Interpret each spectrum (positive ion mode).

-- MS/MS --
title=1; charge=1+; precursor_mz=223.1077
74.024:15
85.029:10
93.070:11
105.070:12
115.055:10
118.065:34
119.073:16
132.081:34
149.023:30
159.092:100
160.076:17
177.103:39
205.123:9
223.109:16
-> Ion C11H15N2O3+, likely [M+H]+ of C11H14N2O3; structure open. Confidence 0.84. Collision energy 27.5.
Peak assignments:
74.024 = C2H4NO2+
85.029 = C4H5O2+
93.070 = C7H9+
105.070 = C8H9+
115.055 = C9H7+
118.065 = C8H8N+
119.073 = C8H9N+•
132.081 = C9H10N+
149.023 = C8H5O3+
159.092 = C10H11N2+
160.076 = C10H10NO+
177.103 = C10H13N2O+
223.109 = C11H15N2O3+ precursor

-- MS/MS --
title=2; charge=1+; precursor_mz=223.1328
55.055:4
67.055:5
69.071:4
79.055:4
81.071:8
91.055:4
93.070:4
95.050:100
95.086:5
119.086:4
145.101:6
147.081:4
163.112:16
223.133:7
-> Composition C13H19O3+; not identified further. Confidence 0.99. Collision energy 27.5.
Peak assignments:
55.055 = C4H7+
67.055 = C5H7+
79.055 = C6H7+
81.071 = C6H9+
95.050 = C6H7O+
95.086 = C7H11+
145.101 = C11H13+
147.081 = C10H11O+
163.112 = C11H15O+
223.133 = C13H19O3+ precursor

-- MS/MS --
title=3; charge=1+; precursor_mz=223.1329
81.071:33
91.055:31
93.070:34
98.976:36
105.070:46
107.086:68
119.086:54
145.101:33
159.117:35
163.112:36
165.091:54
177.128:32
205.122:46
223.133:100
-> Ion C13H19O3+, likely [M+H]+ of C13H18O3; structure open. Confidence 0.82. Collision energy 27.5.
Peak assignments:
81.071 = C6H9+
91.055 = C7H7+
93.070 = C7H9+
105.070 = C8H9+
107.086 = C8H11+
119.086 = C9H11+
145.101 = C11H13+
159.117 = C12H15+
163.112 = C11H15O+
165.091 = C10H13O2+
177.128 = C12H17O+
205.122 = C13H17O2+
223.133 = C13H19O3+ precursor

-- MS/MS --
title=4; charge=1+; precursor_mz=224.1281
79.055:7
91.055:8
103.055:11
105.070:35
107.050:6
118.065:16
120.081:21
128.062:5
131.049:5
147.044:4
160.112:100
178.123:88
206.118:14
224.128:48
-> Composition C12H18NO3+; not identified further. Class: Carboxylic acids and derivatives. Confidence 1.00. Collision energy 27.5.
Peak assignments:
79.055 = C6H7+
91.055 = C7H7+
103.055 = C8H7+
105.070 = C8H9+
107.050 = C7H7O+
118.065 = C8H8N+
120.081 = C8H10N+
131.049 = C9H7O+
160.112 = C11H14N+
178.123 = C11H16NO+
206.118 = C12H16NO2+
224.128 = C12H18NO3+ precursor

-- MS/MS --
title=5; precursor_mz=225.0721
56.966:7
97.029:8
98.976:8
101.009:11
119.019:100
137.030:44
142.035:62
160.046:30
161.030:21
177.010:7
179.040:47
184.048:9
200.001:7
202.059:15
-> Unknown. Collision energy 27.5.

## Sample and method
Organism listed for the study: Causonis japonica
Instrument: Q Exactive
Project: Reference metabolome of Causonis japonica, several tissues, redundant spectra removed
